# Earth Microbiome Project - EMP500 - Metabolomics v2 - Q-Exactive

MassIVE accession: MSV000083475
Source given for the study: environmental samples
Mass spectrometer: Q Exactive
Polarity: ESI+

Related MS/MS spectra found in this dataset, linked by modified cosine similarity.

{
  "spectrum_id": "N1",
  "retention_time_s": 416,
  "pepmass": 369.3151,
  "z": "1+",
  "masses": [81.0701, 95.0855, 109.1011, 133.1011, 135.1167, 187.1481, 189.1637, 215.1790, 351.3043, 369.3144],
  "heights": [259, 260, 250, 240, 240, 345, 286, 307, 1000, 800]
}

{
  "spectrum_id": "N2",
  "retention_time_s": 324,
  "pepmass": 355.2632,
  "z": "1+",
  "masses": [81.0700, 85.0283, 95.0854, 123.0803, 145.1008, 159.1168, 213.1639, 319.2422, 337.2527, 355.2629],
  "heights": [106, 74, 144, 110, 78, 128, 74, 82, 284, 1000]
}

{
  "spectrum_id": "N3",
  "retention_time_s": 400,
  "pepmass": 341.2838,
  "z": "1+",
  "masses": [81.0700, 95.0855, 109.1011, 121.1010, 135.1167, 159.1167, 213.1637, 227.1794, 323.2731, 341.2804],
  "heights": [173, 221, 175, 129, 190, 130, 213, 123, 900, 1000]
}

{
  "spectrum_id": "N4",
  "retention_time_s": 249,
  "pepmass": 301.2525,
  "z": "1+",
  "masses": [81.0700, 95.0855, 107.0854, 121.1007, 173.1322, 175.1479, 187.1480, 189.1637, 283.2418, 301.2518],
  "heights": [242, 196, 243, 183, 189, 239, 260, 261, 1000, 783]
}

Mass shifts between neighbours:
N3 = N4 +C3H4 (40.0313)
N1 = N3 +C2H4 (28.0314)
N2 = N3 +O -H2 (13.9795)

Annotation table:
N3: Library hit: Lithocholic acid; C24H40O3; [M+H-2H2O]+; CC(CCC(=O)O)C1CCC2C3CCC4CC(O)CCC4(C)C3CCC12C. (Lipids and lipid-like molecules > Steroids and steroid derivatives)
N4: Composition C21H33O+; not identified further. Class: Steroids and steroid derivatives.
N1: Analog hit: Lithocholic acid | CC(CCC(=O)O)C1CCC2C3CCC4CC(O)CCC4(C)C3CCC12C | [M+H-2H2O]+ | delta +28.0313 | +C2H4. That gives C26H41O+. Treat the relationship as a lead only.
N2: Composition C24H35O2+; not identified further. Class: Steroids and steroid derivatives.
